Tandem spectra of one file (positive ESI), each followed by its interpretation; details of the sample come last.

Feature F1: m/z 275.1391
- low [up to 4%]: 111.044 [C6H7O2+], 188.107 [C12H14NO+], 230.119 [C14H16NO2+], 231.150 [C14H19N2O+], 257.092, 257.151
- mid [4 to 15%]: 165.102 [C9H13N2O+], 172.992, 229.135 [C14H17N2O+], 247.144 [C14H19N2O2+]
- high [15 to 50%]: 215.118 [C13H15N2O+], 257.129 [C15H17N2O2+]
- top [over 50%]: 243.113 [C14H15N2O2+], 275.140 [C15H19N2O3+ (precursor)]
Ion formula C15H19N2O3+; adduct and structure open. Eluted at 3.4 min.

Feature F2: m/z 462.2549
- high [15 to 50%]: 113.060 [C6H9O2+], 135.065 [C5H11O4+], 145.086 [C7H13O3+], 163.097 [C7H15O4+], 173.081 [C8H13O4+], 237.134 [C10H21O6+], 265.128
- top [over 50%]: 75.045 [C3H7O2+], 89.060 [C4H9O2+], 117.055 [C5H9O3+], 129.055 [C6H9O3+], 131.071 [C6H11O3+], 159.065 [C7H11O4+], 445.228
Likely formula C18H36O12 ([M+NH4]+, ion C18H40NO12+). Eluted at 3.5 min.

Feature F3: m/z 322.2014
- low [up to 4%]: 105.070 [C8H9+], 110.060 [C6H8NO+], 112.076 [C6H10NO+], 161.096 [C11H13O+], 304.121, 304.158, 304.194, 305.113
- mid [4 to 15%]: 94.066 [C6H8N+], 133.101, 272.165 [C17H22NO2+], 290.176 [C17H24NO3+], 305.150
- top [over 50%]: 322.202 [C18H28NO4+ (precursor)]
Ion formula C18H28NO4+; adduct and structure open. Eluted at 3.5 min.

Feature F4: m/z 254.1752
- low [up to 4%]: 96.081 [C6H10N+], 107.086 [C8H11+], 114.092 [C6H12NO+], 150.091 [C9H12NO+], 152.107 [C9H14NO+], 153.102, 212.128 [C11H18NO3+], 222.149, 236.128, 237.124
- mid [4 to 15%]: 194.154 [C12H20NO+], 236.165 [C14H22NO2+]
- high [15 to 50%]: 218.154 [C14H20NO+]
- top [over 50%]: 254.175 [C14H24NO3+ (precursor)]
Likely formula C14H23NO3 ([M+H]+, ion C14H24NO3+). Eluted at 3.6 min.

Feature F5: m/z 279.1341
- low [up to 4%]: 190.123 [C12H16NO+], 219.115, 243.113 [C14H15N2O2+], 251.139 [C13H19N2O3+], 262.108 [C14H16NO4+]
- mid [4 to 15%]: 124.076 [C7H10NO+], 233.130 [C13H17N2O2+], 234.113 [C13H16NO3+], 247.109 [C13H15N2O3+], 247.145, 260.952, 261.159
- high [15 to 50%]: 261.124 [C14H17N2O3+]
- top [over 50%]: 279.135 [C14H19N2O4+ (precursor)]
Ion formula C14H19N2O4+; adduct and structure open. Eluted at 3.6 min.

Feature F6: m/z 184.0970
- mid [4 to 15%]: 79.055 [C6H7+], 84.081 [C5H10N+], 96.081 [C6H10N+], 106.066 [C7H8N+], 125.060 [C7H9O2+], 134.060 [C8H8NO+], 142.086 [C7H12NO2+], 156.102 [C8H14NO2+], 166.086, 166.123
- top [over 50%]: 110.060 [C6H8NO+], 124.076 [C7H10NO+], 152.071 [C8H10NO2+], 184.097 [C9H14NO3+ (precursor)]
Likely formula C9H13NO3 ([M+H]+, ion C9H14NO3+). Eluted at 3.6 min.

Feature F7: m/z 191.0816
- mid [4 to 15%]: 173.107
- high [15 to 50%]: 173.071 [C10H9N2O+]
- top [over 50%]: 147.055 [C8H7N2O+], 191.082 [C10H11N2O2+ (precursor)]
Ion formula C10H11N2O2+; adduct and structure open. Eluted at 3.6 min.

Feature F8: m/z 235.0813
- low [up to 4%]: 175.060
- mid [4 to 15%]: 101.024 [C4H5O3+], 115.039 [C5H7O3+], 153.018 [C7H5O4+], 203.118
- high [15 to 50%]: 119.034 [C4H7O4+]
- top [over 50%]: 143.034 [C6H7O4+]
Likely formula C9H14O7 ([M+H]+, ion C9H15O7+). Eluted at 3.6 min.
Chance of each structure for C9H14O7 [M+H]+: Trimethyl citrate, COC(=O)CC(O)(CC(=O)OC)C(=O)OC, p=0.30; 3-ethoxycarbonyl-3-hydroxy-5-methoxy-5-oxopentanoic acid, CCOC(=O)C(O)(CC(=O)O)CC(=O)OC, p=0.05; not listed, p=0.65

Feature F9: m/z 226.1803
- low [up to 4%]: 138.091 [C8H12NO+], 139.075 [C8H11O2+], 166.086, 166.159 [C11H20N+], 184.117, 194.081, 194.154 [C12H20NO+], 208.132
- mid [4 to 15%]: 124.076 [C7H10NO+], 156.102 [C8H14NO2+], 162.091
- high [15 to 50%]: 84.081 [C5H10N+], 152.143 [C10H18N+]
- top [over 50%]: 226.180 [C13H24NO2+ (precursor)]
Ion formula C13H24NO2+; adduct and structure open. Eluted at 3.6 min.

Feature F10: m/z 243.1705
- low [up to 4%]: 79.055, 150.092, 173.112
- mid [4 to 15%]: 243.172 [C12H23N2O3+ (precursor)]
- high [15 to 50%]: 86.097 [C5H12N+]
- top [over 50%]: 130.087 [C6H12NO2+]
Likely formula C12H22N2O3 ([M+H]+, ion C12H23N2O3+). Eluted at 3.7 min.

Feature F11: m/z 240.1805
- low [up to 4%]: 89.060
- mid [4 to 15%]: 84.081, 223.154 [C10H23O5+]
- high [15 to 50%]: 147.102 [C7H15O3+ (piece *CCOCCOCCOC)]
- top [over 50%]: 103.076 [C5H11O2+ (piece *CCOCCOC)]
Best structure, with high confidence: Tetraglyme, COCCOCCOCCOCCOC (C10H22O5, [M+NH4]+). Eluted at 3.8 min.
Chance of each structure for C10H22O5 [M+NH4]+: Tetraglyme, COCCOCCOCCOCCOC, p=0.96; not listed, p=0.04

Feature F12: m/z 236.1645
- low [up to 4%]: 114.092 [C6H12NO+], 152.107, 204.102
- high [15 to 50%]: 105.070 [C8H9+], 218.154 [C14H20NO+]
- top [over 50%]: 236.164 [C14H22NO2+ (precursor)]
Ion formula C14H22NO2+; adduct and structure open. Eluted at 3.8 min.

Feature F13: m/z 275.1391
- low [up to 4%]: 86.097 [C5H12N+], 102.055 [C4H8NO2+], 126.055 [C6H8NO2+], 146.118, 150.092 [C9H12NO+], 215.137, 230.118 [C14H16NO2+], 231.113 [C13H15N2O2+], 243.112
- mid [4 to 15%]: 215.107 [C14H15O2+], 257.128 [C15H17N2O2+]
- high [15 to 50%]: 214.123 [C14H16NO+], 258.112 [C15H16NO3+]
- top [over 50%]: 275.139 [C15H19N2O3+ (precursor)]
Ion formula C15H19N2O3+; adduct and structure open. Eluted at 3.9 min.

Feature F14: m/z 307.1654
- mid [4 to 15%]: 124.076 [C7H10NO+], 140.071 [C7H10NO2+], 205.099 [C11H13N2O2+], 220.097 [C12H14NO3+], 233.129 [C13H17N2O2+], 247.145 [C14H19N2O2+], 261.123 [C14H17N2O3+], 289.118, 290.141 [C16H20NO4+]
- high [15 to 50%]: 231.149 [C14H19N2O+], 248.128 [C14H18NO3+], 275.139 [C15H19N2O3+], 289.154
- top [over 50%]: 307.166 [C16H23N2O4+ (precursor)]
Ion formula C16H23N2O4+; adduct and structure open. Eluted at 3.9 min.

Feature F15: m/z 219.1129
- mid [4 to 15%]: 132.081 [C9H10N+], 202.086 [C12H12NO2+]
- high [15 to 50%]: 177.102 [C10H13N2O+], 201.102 [C12H13N2O+], 219.113 [C12H15N2O2+ (precursor)]
- top [over 50%]: 159.092 [C10H11N2+], 160.076 [C10H10NO+]
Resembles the [M+H]+ spectrum of C5:0 Serotonin (CCCCC(=O)NCCc1c[nH]c2ccc(O)cc12, m/z 261.1598); the precursor differs by -C3H6. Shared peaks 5, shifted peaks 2. So [M+H]+ of C12H14N2O2. Eluted at 3.9 min.

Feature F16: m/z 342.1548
- mid [4 to 15%]: 83.050 [C5H7O+], 97.065 [C6H9O+], 118.065 [C8H8N+], 125.060 [C7H9O2+], 210.112 [C11H16NO3+], 324.255
- high [15 to 50%]: 89.060 [C4H9O2+], 98.061 [C5H8NO+], 131.034 [C5H7O4+], 158.082 [C7H12NO3+], 160.076 [C10H10NO+]
- top [over 50%]: 80.050 [C5H6N+], 87.045 [C4H7O2+], 282.134 [C14H20NO5+]
Ion formula C16H24NO7+; adduct and structure open. Eluted at 3.9 min.

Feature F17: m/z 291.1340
- mid [4 to 15%]: 200.108 [C13H14NO+], 228.102 [C14H14NO2+], 230.120, 231.114 [C13H15N2O2+], 247.144 [C14H19N2O2+], 259.108 [C14H15N2O3+], 259.144
- high [15 to 50%]: 124.076 [C7H10NO+], 215.118 [C13H15N2O+], 246.112 [C14H16NO3+], 273.124 [C15H17N2O3+], 274.107 [C15H16NO4+]
- top [over 50%]: 245.129 [C14H17N2O2+], 291.134 [C15H19N2O4+ (precursor)]
Ion formula C15H19N2O4+; adduct and structure open. Eluted at 4.0 min.

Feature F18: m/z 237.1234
- mid [4 to 15%]: 98.061 [C5H8NO+], 121.101 [C9H13+], 124.076 [C7H10NO+], 140.071 [C7H10NO2+], 149.096 [C10H13O+], 177.089, 191.104, 205.097 [C11H13N2O2+], 209.130 [C11H17N2O2+], 219.115, 220.097 [C12H14NO3+]
- high [15 to 50%]: 164.107 [C10H14NO+], 192.102 [C11H14NO2+]
- top [over 50%]: 237.124 [C12H17N2O3+ (precursor)]
Ion formula C12H17N2O3+; adduct and structure open. Eluted at 4.0 min.

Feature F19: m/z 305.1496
- low [up to 4%]: 228.101, 259.148, 273.161, 287.173
- mid [4 to 15%]: 217.099 [C12H13N2O2+], 231.114 [C13H15N2O2+], 232.097 [C13H14NO3+], 232.133 [C14H18NO2+], 245.130 [C14H17N2O2+], 260.128 [C15H18NO3+], 261.160 [C15H21N2O2+], 273.124 [C15H17N2O3+]
- high [15 to 50%]: 287.139 [C16H19N2O3+]
- top [over 50%]: 305.151 [C16H21N2O4+ (precursor)]
Ion formula C16H21N2O4+; adduct and structure open. Eluted at 4.0 min.

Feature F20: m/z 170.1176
- mid [4 to 15%]: 79.055 [C6H7+], 81.071 [C6H9+], 83.086 [C6H11+], 93.070 [C7H9+], 109.102 [C8H13+], 124.112 [C8H14N+], 135.081 [C9H11O+], 142.123 [C8H16NO+], 153.091 [C9H13O2+]
- high [15 to 50%]: 97.102 [C7H13+], 107.086 [C8H11+], 125.096 [C8H13O+]
- top [over 50%]: 152.107 [C9H14NO+], 170.118 [C9H16NO2+ (precursor)]
Ion formula C9H16NO2+; adduct and structure open. Eluted at 4.1 min.
Chance of each structure for C9H17NO3 [M+H-H2O]+: 9-amino-9-oxononanoic acid, NC(=O)CCCCCCCC(=O)O, p=0.10; not listed, p=0.90

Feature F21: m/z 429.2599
- mid [4 to 15%]: 105.070 [C8H9+], 107.086 [C8H11+], 124.076 [C7H10NO+], 147.117 [C11H15+], 148.076 [C9H10NO+], 175.112 [C12H15O+], 184.097 [C9H14NO3+], 192.138 [C12H18NO+], 202.107 [C9H16NO4+]
- high [15 to 50%]: 166.086 [C9H12NO2+], 375.228 [C21H31N2O4+], 429.264 [C21H37N2O7+ (precursor)]
- top [over 50%]: 393.238 [C21H33N2O5+], 411.249 [C21H35N2O6+]
Likely formula C21H36N2O7 ([M+H]+, ion C21H37N2O7+). Eluted at 4.1 min.

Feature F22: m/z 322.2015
- low [up to 4%]: 120.081 [C8H10N+], 124.076 [C7H10NO+], 159.117 [C12H15+], 163.112 [C11H15O+], 180.102 [C10H14NO2+], 204.139 [C13H18NO+], 287.136, 304.120
- mid [4 to 15%]: 168.102 [C9H14NO2+], 304.157, 304.192 [C18H26NO3+], 305.148
- high [15 to 50%]: 278.212 [C17H28NO2+]
- top [over 50%]: 322.202 [C18H28NO4+ (precursor)]
Ion formula C18H28NO4+; adduct and structure open. Eluted at 4.2 min.

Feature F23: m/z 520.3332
- low [up to 4%]: 131.070 [C6H11O3+], 221.138 [C10H21O5+ (piece *CCOCCOCCOCCOCCO)]
- mid [4 to 15%]: 87.045 [C4H7O2+], 503.306 [C22H47O12+]
- high [15 to 50%]: 177.112 [C8H17O4+ (piece *CCOCCOCCOCCO)]
- top [over 50%]: 89.060 [C4H9O2+ (piece *CCOCCO)], 133.086
[M+NH4]+ of undecaethylene glycol (C22H46O12); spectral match. OCCOCCOCCOCCOCCOCCOCCOCCOCCOCCOCCO. Eluted at 4.2 min.

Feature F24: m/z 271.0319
- low [up to 4%]: 116.028 [C3H6N3S+], 239.139
- mid [4 to 15%]: 92.050 [C6H6N+ (piece *c1ccc(N)cc1)], 110.060 [C6H8NO+], 271.032 [C9H11N4O2S2+ (precursor)]
- high [15 to 50%]: 108.045 [C6H6NO+]
- top [over 50%]: 156.011 [C6H6NO2S+ (piece *S(=O)(=O)c1ccc(N)cc1)]
Neutral formula C9H10N4O2S2 ([M+H]+); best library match sulfamethizole, SMILES Cc1nnc(NS(=O)(=O)c2ccc(N)cc2)s1. Eluted at 4.2 min.

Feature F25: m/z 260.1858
- low [up to 4%]: 93.071 [C7H9+], 95.086 [C7H11+], 97.066 [C6H9O+], 105.070 [C8H9+], 107.086 [C8H11+], 109.065 [C7H9O+], 225.149 [C13H21O3+]
- mid [4 to 15%]: 81.070 [C6H9+], 125.060 [C7H9O2+], 224.164, 228.122, 242.174
- high [15 to 50%]: 99.045 [C5H7O2+]
- top [over 50%]: 260.187 [C13H26NO4+ (precursor)]
Ion formula C13H26NO4+; adduct and structure open. Eluted at 4.2 min.

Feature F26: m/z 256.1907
- low [up to 4%]: 81.071 [C6H9+], 93.070 [C7H9+], 95.086 [C7H11+], 100.076 [C5H10NO+], 105.070 [C8H9+], 107.086 [C8H11+], 138.128 [C9H16N+], 154.122 [C9H16NO+], 221.118, 238.146, 239.126
- mid [4 to 15%]: 220.170 [C14H22NO+]
- high [15 to 50%]: 238.180 [C14H24NO2+]
- top [over 50%]: 256.191 [C14H26NO3+ (precursor)]
Ion formula C14H26NO3+; adduct and structure open. Eluted at 4.3 min.

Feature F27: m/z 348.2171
- low [up to 4%]: 83.050 [C5H7O+], 108.045 [C6H6NO+], 170.118 [C9H16NO2+], 196.134 [C11H18NO2+], 316.189, 330.138, 330.172
- mid [4 to 15%]: 109.102 [C8H13+], 127.039 [C6H7O3+], 155.107 [C9H15O2+], 172.133 [C9H18NO2+], 173.117 [C9H17O3+], 280.154 [C15H22NO4+]
- top [over 50%]: 348.218 [C20H30NO4+ (precursor)]
Ion formula C20H30NO4+; adduct and structure open. Eluted at 4.3 min.

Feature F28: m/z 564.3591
- low [up to 4%]: 131.070 [C6H11O3+]
- mid [4 to 15%]: 87.045 [C4H7O2+], 547.333 [C24H51O13+]
- high [15 to 50%]: 177.112 [C8H17O4+ (piece *CCOCCOCCOCCO)]
- top [over 50%]: 89.060 [C4H9O2+ (piece *CCOCCO)], 133.086
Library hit: dodecaethylene glycol; C24H50O13; [M+NH4]+; OCCOCCOCCOCCOCCOCCOCCOCCOCCOCCOCCOCCO. Eluted at 4.4 min.

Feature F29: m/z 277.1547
- mid [4 to 15%]: 122.060 [C7H8NO+], 157.076 [C10H9N2+], 175.087 [C10H11N2O+], 190.123 [C12H16NO+], 217.099, 245.092, 245.129 [C14H17N2O2+], 259.108, 259.144, 260.128 [C15H18NO3+]
- high [15 to 50%]: 120.081 [C8H10N+], 232.133 [C14H18NO2+]
- top [over 50%]: 130.086 [C6H12NO2+], 277.155 [C15H21N2O3+ (precursor)]
Tentative composition C15H21N2O3+. Eluted at 4.4 min.

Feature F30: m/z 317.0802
- mid [4 to 15%]: 81.071 [C6H9+], 93.071 [C7H9+], 95.086 [C7H11+], 107.086 [C8H11+], 112.022 [C5H6NS+], 173.133, 241.098, 285.057, 285.123
- high [15 to 50%]: 172.043 [C7H10NO2S+], 228.033 [C9H10NO4S+], 257.059 [C10H13N2O4S+]
- top [over 50%]: 140.017 [C6H6NOS+], 200.038 [C8H10NO3S+]
Likely formula C12H16N2O6S ([M+H]+, ion C12H17N2O6S+). Likely class: Carboxylic acids and derivatives. Eluted at 4.4 min.

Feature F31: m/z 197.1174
- mid [4 to 15%]: 75.045, 91.055 [C7H7+], 93.070 [C7H9+], 105.070 [C8H9+], 119.086 [C9H11+], 121.065 [C8H9O+], 151.112 [C10H15O+]
- high [15 to 50%]: 107.086 [C8H11+], 123.092, 133.101, 161.096 [C11H13O+]
- top [over 50%]: 135.117 [C10H15+], 179.107 [C11H15O2+], 197.117 [C11H17O3+ (precursor)]
[M+H]+, C11H16O3, C1=C2C(C)(C)CC(O)CC2(C)OC1=O, Loliolide [level 2]. Eluted at 4.4 min.

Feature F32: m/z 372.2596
- mid [4 to 15%]: 115.039 [C5H7O3+], 309.132, 319.119, 319.156, 337.130, 337.166, 355.137
- high [15 to 50%]: 161.117 [C8H17O3+], 177.112 [C8H17O4+], 355.233 [C16H35O8+], 372.257 [C16H38NO8+ (precursor)]
- top [over 50%]: 89.060 [C4H9O2+], 117.091 [C6H13O2+], 133.086
Likely formula C16H34O8 ([M+NH4]+, ion C16H38NO8+). Eluted at 4.5 min.
Chance of each structure for C16H34O8 [M+NH4]+: CCOCCOCCOCCOCCOCCOCCOCCO, p=0.44; not listed, p=0.56

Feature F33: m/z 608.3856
- mid [4 to 15%]: 87.045 [C4H7O2+], 131.070, 591.359
- high [15 to 50%]: 177.112 [C8H17O4+]
- top [over 50%]: 89.060 [C4H9O2+], 133.086
Formula C26H54O14, ion [M+NH4]+. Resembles HO-PEG13-OH (OCCOCCOCCOCCOCCOCCOCCOCCOCCOCCOCCOCCOCCO) but not peak for peak; possibly an isomer. Eluted at 4.5 min.

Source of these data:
Source given for the study: environmental samples
Mass spectrometer: Q Exactive
Study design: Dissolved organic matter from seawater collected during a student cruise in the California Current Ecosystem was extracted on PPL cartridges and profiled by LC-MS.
Run details: extract: solid-phase extraction, PPL cartridge; material: seawater dissolved organic matter; setting: California Current Ecosystem, open ocean
Title: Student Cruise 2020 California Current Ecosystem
Keywords: DOM, Ocean, CCE
Repository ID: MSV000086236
